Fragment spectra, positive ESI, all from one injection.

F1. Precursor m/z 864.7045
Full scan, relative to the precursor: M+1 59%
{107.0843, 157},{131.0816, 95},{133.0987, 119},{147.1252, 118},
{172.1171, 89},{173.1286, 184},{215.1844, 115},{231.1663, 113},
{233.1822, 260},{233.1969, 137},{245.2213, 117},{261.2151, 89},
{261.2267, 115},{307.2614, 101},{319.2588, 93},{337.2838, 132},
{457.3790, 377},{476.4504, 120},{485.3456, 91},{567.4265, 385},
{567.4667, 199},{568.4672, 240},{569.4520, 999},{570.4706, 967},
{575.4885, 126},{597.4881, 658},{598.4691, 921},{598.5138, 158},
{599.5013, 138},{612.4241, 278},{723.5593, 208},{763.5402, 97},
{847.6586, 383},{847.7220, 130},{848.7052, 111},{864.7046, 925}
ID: The ion is C55H94NO6+. Class: Glycerolipids. (p = 0.91). It comes off at 7.1 min. Energy setting: 20.
Fragment ions: 107.0843 C8H11+; 307.2614 C20H35O2+; 457.3790 C34H49+; 567.4265 C36H57NO4+•; 567.4667 C37H61NO3+•; 569.4520 C37H61O4+; 570.4706 C33H64NO6+; 575.4885 C36H65NO4+•; 597.4881 C39H65O4+; 599.5013 C39H67O4+; 612.4241 C37H58NO6+; 723.5593 C46H75O6+; 864.7046 C55H94NO6+ precursor

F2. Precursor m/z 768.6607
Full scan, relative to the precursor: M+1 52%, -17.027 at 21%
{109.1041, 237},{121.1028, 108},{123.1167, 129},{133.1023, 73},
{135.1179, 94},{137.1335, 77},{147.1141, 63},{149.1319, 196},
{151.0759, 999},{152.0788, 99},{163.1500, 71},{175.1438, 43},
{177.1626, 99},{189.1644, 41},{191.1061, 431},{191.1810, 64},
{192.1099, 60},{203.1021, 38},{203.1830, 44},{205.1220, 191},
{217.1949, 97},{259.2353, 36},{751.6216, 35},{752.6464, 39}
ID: Likely formula C53H82O2 ([M+NH4]+, ion C53H86NO2+). Class: Prenol lipids. (p = 0.91). It comes off at 7.1 min. Energy setting: 20.
Candidates for C53H82O2 [M+NH4]+, with the chance of each: 0.18 plastochromanol 8, CC(C)=CCCC(C)=CCCC(C)=CCCC(C)=CCCC(C)=CCCC(C)=CCCC(C)=CCCC(C)=CCCC1(C)CCc2cc(O)c(C)c(C)c2O1; 0.12 plastoquinol-9, CC(C)=CCCC(C)=CCCC(C)=CCCC(C)=CCCC(C)=CCCC(C)=CCCC(C)=CCCC(C)=CCCC(C)=CCc1cc(O)c(C)c(C)c1O; 0.70 other
Fragment ions: 123.1167 C9H15+; 137.1335 C10H17+; 149.1319 C11H17+; 151.0759 C9H11O2+; 177.1626 C13H21+; 189.1644 C14H21+; 191.1061 C12H15O2+; 205.1220 C13H17O2+; 217.1949 C16H25+

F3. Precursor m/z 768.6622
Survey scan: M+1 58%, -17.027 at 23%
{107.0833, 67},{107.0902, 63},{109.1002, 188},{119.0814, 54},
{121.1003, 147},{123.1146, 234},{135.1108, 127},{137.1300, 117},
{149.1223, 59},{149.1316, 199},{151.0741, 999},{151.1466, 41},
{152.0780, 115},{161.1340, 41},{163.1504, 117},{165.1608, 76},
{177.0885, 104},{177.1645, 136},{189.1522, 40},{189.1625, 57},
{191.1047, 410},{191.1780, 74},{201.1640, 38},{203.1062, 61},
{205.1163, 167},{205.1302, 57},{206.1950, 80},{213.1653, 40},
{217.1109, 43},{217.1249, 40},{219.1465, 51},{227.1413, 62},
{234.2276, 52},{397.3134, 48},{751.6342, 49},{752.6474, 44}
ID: The ion is C53H86NO2+. (p = 0.93). It comes off at 7.2 min. Energy setting: 20.
Fragment ions: 109.1002 C8H13+; 149.1316 C11H17+; 151.0741 C9H11O2+; 177.1645 C13H21+; 189.1625 C14H21+; 191.1780 C14H23+; 203.1062 C13H15O2+; 227.1413 C16H19O+; 751.6342 C53H83O2+ (NH3 lost)

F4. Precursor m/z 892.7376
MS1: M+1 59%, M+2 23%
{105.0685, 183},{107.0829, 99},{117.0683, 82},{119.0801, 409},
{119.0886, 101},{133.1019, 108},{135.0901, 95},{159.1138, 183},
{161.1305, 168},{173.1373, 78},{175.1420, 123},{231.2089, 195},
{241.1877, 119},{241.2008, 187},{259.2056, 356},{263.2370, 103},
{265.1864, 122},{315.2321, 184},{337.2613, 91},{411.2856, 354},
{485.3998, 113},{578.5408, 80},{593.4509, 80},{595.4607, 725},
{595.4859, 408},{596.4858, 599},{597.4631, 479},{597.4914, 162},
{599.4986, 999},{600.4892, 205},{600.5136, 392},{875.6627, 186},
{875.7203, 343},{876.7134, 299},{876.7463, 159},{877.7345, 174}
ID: The ion is C57H98NO6+. Class: Glycerolipids. (p = 0.94). It comes off at 7.3 min. Energy setting: 20.
Fragment ions: 133.1019 C10H13+; 231.2089 C17H27+; 259.2056 C18H27O+; 263.2370 C18H31O+; 315.2321 C21H31O2+; 485.3998 C32H53O3+; 595.4607 C38H61NO4+•; 596.4858 C35H66NO6+; 599.4986 C39H67O4+; 600.4892 C42H64O2+•; 600.5136 C42H66NO+; 876.7134 C57H96O6+•

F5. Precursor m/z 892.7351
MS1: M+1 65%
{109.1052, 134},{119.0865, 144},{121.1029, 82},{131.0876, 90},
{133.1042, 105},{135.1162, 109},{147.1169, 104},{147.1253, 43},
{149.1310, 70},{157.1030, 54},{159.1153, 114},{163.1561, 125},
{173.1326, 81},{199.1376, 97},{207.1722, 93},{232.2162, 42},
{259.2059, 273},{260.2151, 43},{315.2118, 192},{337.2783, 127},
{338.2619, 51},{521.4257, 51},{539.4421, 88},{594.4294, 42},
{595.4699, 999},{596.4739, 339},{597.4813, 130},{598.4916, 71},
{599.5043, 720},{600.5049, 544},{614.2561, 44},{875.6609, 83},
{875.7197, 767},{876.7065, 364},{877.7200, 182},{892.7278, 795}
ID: Level 4: C57H98NO6+. It comes off at 7.3 min. Energy setting: 20.
Fragment ions: 119.0865 C9H11+; 135.1162 C10H15+; 147.1169 C11H15+; 173.1326 C13H17+; 259.2059 C18H27O+; 315.2118 C24H27+; 337.2783 C24H35N+•; 539.4421 C36H59O3+; 595.4699 C39H63O4+; 599.5043 C39H67O4+; 876.7065 C56H94NO6+ (CH4 lost); 877.7200 C56H95NO6+•; 892.7278 C57H98NO6+ precursor

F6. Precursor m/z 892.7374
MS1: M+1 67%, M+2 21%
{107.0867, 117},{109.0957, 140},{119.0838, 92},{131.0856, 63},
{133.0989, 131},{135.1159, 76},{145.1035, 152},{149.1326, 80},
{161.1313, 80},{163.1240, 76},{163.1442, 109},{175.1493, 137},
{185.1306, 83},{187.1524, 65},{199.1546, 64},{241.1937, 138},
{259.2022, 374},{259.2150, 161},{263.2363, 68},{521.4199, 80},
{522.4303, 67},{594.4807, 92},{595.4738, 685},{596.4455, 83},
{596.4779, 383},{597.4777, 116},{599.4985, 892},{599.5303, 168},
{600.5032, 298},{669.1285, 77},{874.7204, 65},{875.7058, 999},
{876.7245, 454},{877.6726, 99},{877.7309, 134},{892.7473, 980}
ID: Level 3: TG 54:8 | C57H94O6 | [M+NH4]+. It comes off at 7.3 min. Energy setting: 20.
Fragment ions: 131.0856 C10H11+; 135.1159 C10H15+; 149.1326 C11H17+; 161.1313 C12H17+; 241.1937 C18H25+; 263.2363 C18H31O+; 521.4199 C32H57O5+; 522.4303 C35H56NO2+; 595.4738 C39H63O4+; 596.4779 C39H64O4+•; 599.4985 C39H67O4+; 599.5303 C39H69NO3+•; 875.7058 C57H95O6+ (NH3 lost); 876.7245 C57H96O6+•; 892.7473 C57H98NO6+ precursor

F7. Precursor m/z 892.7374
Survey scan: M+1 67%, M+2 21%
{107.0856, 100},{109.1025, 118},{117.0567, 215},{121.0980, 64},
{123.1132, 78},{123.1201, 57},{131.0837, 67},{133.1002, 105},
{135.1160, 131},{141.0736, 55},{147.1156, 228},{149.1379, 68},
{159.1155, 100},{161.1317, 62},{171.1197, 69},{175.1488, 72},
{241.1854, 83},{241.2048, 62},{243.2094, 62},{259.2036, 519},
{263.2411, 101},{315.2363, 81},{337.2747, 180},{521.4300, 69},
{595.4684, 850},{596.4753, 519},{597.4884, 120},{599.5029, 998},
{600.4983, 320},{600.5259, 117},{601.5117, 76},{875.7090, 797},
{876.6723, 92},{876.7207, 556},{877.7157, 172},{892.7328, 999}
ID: The ion is C57H98NO6+. Class: Glycerolipids. (p = 0.98). It comes off at 7.3 min. Energy setting: 20.
Fragment ions: 107.0856 C8H11+; 133.1002 C10H13+; 135.1160 C10H15+; 147.1156 C11H15+; 159.1155 C12H15+; 161.1317 C12H17+; 175.1488 C13H19+; 243.2094 C18H27+; 259.2036 C18H27O+; 337.2747 C21H37O3+; 595.4684 C39H63O4+; 596.4753 C39H64O4+•; 597.4884 C39H65O4+; 599.5029 C39H67O4+; 600.4983 C38H66NO4+; 600.5259 C43H68O+•; 875.7090 C57H95O6+ (NH3 lost); 876.7207 C57H96O6+•; 892.7328 C57H98NO6+ precursor

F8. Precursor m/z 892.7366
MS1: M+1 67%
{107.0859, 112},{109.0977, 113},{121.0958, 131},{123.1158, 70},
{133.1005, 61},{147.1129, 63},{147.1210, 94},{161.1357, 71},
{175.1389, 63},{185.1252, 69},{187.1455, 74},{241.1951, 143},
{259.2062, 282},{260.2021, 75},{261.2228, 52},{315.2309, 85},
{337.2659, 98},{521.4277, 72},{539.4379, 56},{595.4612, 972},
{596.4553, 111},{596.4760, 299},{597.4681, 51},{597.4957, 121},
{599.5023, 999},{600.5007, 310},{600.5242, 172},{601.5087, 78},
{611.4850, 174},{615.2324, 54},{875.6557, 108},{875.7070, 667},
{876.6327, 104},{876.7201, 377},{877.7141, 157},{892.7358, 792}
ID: The ion is C57H98NO6+. Class: Glycerolipids. (p = 0.98). It comes off at 7.3 min. Energy setting: 20.
Fragment ions: 107.0859 C8H11+; 123.1158 C9H15+; 133.1005 C10H13+; 241.1951 C18H25+; 259.2062 C18H27O+; 260.2021 C17H26NO+; 261.2228 C18H29O+; 315.2309 C21H31O2+; 595.4612 C38H61NO4+•; 596.4760 C39H64O4+•; 599.5023 C39H67O4+; 600.5007 C38H66NO4+; 600.5242 C43H68O+•; 875.7070 C57H95O6+ (NH3 lost); 876.7201 C57H96O6+•; 892.7358 C57H98NO6+ precursor

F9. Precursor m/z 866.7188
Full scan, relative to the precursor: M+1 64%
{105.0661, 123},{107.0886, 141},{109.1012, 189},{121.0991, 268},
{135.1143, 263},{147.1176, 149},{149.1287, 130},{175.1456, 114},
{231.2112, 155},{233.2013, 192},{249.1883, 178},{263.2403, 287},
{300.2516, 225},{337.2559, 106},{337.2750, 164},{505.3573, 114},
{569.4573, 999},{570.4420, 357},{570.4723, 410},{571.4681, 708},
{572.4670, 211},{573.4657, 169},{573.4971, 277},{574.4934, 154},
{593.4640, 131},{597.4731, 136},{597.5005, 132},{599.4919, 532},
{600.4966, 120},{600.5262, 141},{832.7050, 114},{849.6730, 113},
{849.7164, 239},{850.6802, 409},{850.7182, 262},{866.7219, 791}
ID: The ion is C55H96NO6+. Class: Glycerolipids. (p = 0.97). It comes off at 7.3 min. Energy setting: 20.
Fragment ions: 109.1012 C8H13+; 147.1176 C11H15+; 231.2112 C17H27+; 300.2516 C17H34NO3+; 337.2559 C17H37O6+; 337.2750 C21H37O3+; 569.4573 C37H61O4+; 570.4723 C33H64NO6+; 571.4681 C37H63O4+; 572.4670 C36H62NO4+; 593.4640 C35H63NO6+•; 597.4731 C38H63NO4+•; 599.4919 C38H65NO4+•; 600.5262 C43H68O+•; 849.7164 C55H95NO5+•; 866.7219 C55H96NO6+ precursor

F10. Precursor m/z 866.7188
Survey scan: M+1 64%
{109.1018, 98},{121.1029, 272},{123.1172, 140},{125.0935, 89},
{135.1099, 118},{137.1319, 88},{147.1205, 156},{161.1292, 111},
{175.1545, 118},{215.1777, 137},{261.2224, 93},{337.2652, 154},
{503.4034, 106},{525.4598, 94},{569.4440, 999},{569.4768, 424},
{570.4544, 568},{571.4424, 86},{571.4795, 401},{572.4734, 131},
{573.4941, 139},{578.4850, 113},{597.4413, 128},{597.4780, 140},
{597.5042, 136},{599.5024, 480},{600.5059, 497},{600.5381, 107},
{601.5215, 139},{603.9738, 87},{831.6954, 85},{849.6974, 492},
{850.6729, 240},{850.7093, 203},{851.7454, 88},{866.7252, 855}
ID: The ion is C55H96NO6+. Class: Glycerolipids. (p = 0.94). It comes off at 7.3 min. Energy setting: 20.
Fragment ions: 109.1018 C8H13+; 123.1172 C9H15+; 137.1319 C10H17+; 215.1777 C16H23+; 261.2224 C18H29O+; 569.4440 C36H59NO4+•; 569.4768 C34H65O6+; 570.4544 C36H60NO4+; 597.4413 C37H59NO5+•; 597.4780 C38H63NO4+•; 597.5042 C36H69O6+; 599.5024 C39H67O4+; 600.5381 C39H70NO3+; 849.6974 C55H93O6+ (NH3 lost); 850.7093 C55H94O6+•; 866.7252 C55H96NO6+ precursor

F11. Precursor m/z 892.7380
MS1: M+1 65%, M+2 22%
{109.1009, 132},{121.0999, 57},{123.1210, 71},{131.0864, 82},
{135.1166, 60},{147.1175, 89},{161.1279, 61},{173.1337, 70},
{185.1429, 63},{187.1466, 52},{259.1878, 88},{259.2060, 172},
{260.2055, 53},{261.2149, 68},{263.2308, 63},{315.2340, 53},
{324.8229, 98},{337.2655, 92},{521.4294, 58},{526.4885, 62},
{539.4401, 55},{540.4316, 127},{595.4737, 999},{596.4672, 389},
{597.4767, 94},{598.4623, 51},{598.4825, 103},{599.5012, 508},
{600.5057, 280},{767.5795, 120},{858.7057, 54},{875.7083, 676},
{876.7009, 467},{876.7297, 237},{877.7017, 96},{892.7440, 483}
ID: The ion is C57H98NO6+. Class: Glycerolipids. (p = 0.93). It comes off at 7.4 min. Energy setting: 20.
Fragment ions: 109.1009 C8H13+; 131.0864 C10H11+; 135.1166 C10H15+; 147.1175 C11H15+; 187.1466 C14H19+; 259.2060 C18H27O+; 595.4737 C39H63O4+; 596.4672 C38H62NO4+; 598.4825 C38H64NO4+; 599.5012 C39H67O4+; 875.7083 C57H95O6+ (NH3 lost); 876.7009 C56H94NO6+ (CH4 lost); 892.7440 C57H98NO6+ precursor

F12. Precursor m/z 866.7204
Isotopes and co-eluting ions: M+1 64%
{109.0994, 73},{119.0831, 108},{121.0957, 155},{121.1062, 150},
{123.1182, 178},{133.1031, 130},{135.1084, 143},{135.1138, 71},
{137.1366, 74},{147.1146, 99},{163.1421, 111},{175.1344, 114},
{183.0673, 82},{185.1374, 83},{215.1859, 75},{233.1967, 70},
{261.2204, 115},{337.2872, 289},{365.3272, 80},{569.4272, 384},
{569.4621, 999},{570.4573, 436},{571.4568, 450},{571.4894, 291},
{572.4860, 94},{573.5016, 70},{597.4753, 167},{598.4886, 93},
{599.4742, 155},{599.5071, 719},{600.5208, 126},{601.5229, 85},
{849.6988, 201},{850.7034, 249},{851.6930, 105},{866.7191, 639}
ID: The ion is C55H96NO6+. Class: Glycerolipids. (p = 0.92). It comes off at 7.4 min. Energy setting: 20.
Fragment ions: 175.1344 C12H17N+•; 261.2204 C18H29O+; 337.2872 C25H37+; 571.4568 C36H61NO4+•; 571.4894 C34H67O6+; 572.4860 C33H66NO6+; 573.5016 C41H65O+; 597.4753 C38H63NO4+•; 599.5071 C39H67O4+; 600.5208 C35H70NO6+; 849.6988 C55H93O6+ (NH3 lost); 850.7034 C55H94O6+•; 851.6930 C54H93NO6+•; 866.7191 C55H96NO6+ precursor

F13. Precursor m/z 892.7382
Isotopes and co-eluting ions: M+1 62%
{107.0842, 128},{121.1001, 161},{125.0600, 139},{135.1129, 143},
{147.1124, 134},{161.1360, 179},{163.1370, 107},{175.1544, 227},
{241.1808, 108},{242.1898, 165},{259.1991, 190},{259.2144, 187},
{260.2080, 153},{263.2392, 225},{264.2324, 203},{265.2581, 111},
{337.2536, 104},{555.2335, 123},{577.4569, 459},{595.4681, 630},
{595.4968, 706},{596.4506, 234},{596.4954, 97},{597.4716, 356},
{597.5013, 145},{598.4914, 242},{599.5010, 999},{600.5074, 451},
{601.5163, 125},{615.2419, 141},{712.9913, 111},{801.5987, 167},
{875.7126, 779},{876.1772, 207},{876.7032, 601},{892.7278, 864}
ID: The ion is C57H98NO6+. Class: Glycerolipids. (p = 0.93). It comes off at 7.4 min. Energy setting: 20.
Fragment ions: 125.0600 C7H9O2+; 241.1808 C14H25O3+; 242.1898 C17H24N+; 264.2324 C17H30NO+; 337.2536 C24H33O+; 577.4569 C39H61O3+; 595.4681 C39H63O4+; 597.4716 C38H63NO4+•; 598.4914 C39H66O4+•; 599.5010 C39H67O4+; 600.5074 C39H68O4+•; 601.5163 C39H69O4+; 875.7126 C57H95O6+ (NH3 lost); 876.7032 C56H94NO6+ (CH4 lost); 892.7278 C57H98NO6+ precursor

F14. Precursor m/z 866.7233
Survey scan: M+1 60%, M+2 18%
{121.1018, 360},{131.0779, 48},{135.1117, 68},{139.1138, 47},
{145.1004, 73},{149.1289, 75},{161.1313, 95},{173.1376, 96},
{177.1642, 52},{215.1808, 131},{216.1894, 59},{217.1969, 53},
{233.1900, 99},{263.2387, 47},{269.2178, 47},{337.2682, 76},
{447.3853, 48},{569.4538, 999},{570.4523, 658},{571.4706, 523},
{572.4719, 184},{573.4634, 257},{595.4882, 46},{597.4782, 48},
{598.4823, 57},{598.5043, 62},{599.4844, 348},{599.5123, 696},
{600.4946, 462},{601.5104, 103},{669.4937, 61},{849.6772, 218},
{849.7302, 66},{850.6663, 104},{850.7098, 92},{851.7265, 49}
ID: The ion is C55H96NO6+. Class: Glycerolipids. (p = 0.93). It comes off at 7.4 min. Energy setting: 20.
Fragment ions: 145.1004 C11H13+; 161.1313 C12H17+; 177.1642 C13H21+; 215.1808 C16H23+; 233.1900 C16H25O+; 569.4538 C37H61O4+; 570.4523 C36H60NO4+; 571.4706 C37H63O4+; 595.4882 C36H67O6+; 598.4823 C38H64NO4+; 598.5043 C35H68NO6+; 600.4946 C38H66NO4+

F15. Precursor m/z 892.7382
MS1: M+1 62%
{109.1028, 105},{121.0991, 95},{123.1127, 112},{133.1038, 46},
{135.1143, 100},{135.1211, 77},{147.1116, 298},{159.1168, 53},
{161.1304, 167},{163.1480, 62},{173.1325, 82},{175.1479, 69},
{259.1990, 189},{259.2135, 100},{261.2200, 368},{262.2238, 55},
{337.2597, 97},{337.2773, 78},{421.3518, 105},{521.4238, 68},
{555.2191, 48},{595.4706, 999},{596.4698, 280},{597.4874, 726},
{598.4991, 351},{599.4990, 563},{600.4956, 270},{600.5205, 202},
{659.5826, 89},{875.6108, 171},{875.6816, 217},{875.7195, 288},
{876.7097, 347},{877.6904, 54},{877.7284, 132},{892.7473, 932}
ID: The ion is best explained as C57H98NO6+. It comes off at 7.4 min. Energy setting: 20.
Fragment ions: 159.1168 C12H15+; 163.1480 C12H19+; 173.1325 C13H17+; 175.1479 C13H19+; 261.2200 C18H29O+; 337.2597 C17H37O6+; 421.3518 C23H49O6+; 595.4706 C39H63O4+; 596.4698 C38H62NO4+; 597.4874 C39H65O4+; 598.4991 C35H68NO6+; 599.4990 C39H67O4+; 600.4956 C38H66NO4+; 600.5205 C35H70NO6+; 876.7097 C56H94NO6+ (CH4 lost); 892.7473 C57H98NO6+ precursor

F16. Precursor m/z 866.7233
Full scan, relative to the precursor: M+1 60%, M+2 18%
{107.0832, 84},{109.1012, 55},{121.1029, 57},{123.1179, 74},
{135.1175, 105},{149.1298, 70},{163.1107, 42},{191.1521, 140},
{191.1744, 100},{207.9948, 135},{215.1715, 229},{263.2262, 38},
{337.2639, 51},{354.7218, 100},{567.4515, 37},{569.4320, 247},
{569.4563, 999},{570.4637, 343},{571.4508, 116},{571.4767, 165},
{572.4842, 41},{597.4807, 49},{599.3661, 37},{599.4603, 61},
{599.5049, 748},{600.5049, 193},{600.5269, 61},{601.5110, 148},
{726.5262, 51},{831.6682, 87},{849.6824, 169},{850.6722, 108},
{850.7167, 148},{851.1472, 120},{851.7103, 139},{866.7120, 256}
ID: triacylglycerol; TG 52:7; C55H92O6; [M+NH4]+. It comes off at 7.4 min. Energy setting: 20.
Fragment ions: 109.1012 C8H13+; 135.1175 C10H15+; 163.1107 C11H15O+; 569.4563 C37H61O4+; 570.4637 C37H62O4+•; 572.4842 C33H66NO6+; 599.5049 C39H67O4+; 866.7120 C55H96NO6+ precursor

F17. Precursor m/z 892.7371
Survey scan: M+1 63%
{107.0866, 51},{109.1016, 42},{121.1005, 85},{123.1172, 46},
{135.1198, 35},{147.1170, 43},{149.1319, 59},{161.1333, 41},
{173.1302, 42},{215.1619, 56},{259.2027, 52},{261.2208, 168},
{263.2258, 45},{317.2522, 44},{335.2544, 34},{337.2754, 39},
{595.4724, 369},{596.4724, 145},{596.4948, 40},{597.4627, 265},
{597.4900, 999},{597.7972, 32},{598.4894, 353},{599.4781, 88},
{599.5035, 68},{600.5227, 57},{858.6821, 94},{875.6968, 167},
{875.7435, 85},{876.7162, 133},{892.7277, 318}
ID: triacylglycerol; TG 54:8; C57H94O6; [M+NH4]+. Only the total of carbons and double bonds is known. It comes off at 7.4 min. Energy setting: 20.
Fragment ions: 109.1016 C8H13+; 123.1172 C9H15+; 147.1170 C11H15+; 149.1319 C11H17+; 161.1333 C12H17+; 261.2208 C18H29O+; 595.4724 C39H63O4+; 597.4900 C39H65O4+; 599.5035 C39H67O4+; 600.5227 C35H70NO6+; 876.7162 C57H96O6+•; 892.7277 C57H98NO6+ precursor

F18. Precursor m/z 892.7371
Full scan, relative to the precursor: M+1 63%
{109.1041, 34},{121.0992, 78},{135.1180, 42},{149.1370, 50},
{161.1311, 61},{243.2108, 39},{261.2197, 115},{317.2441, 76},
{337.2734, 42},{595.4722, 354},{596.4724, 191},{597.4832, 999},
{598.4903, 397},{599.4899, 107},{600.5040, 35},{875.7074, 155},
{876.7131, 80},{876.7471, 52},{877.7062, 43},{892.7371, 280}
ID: triacylglycerol; TG 54:8; C57H94O6; [M+NH4]+. It comes off at 7.4 min. Energy setting: 20.
Fragment ions: 261.2197 C18H29O+; 337.2734 C21H37O3+; 595.4722 C39H63O4+; 597.4832 C39H65O4+; 875.7074 C57H95O6+ (NH3 lost); 892.7371 C57H98NO6+ precursor

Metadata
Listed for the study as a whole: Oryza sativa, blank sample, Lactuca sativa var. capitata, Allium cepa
Mass spectrometer: Waters Xevo G2 Q-Tof
Run details: organism: Glehnia littoralis; tissue: leaf, stem
Dataset: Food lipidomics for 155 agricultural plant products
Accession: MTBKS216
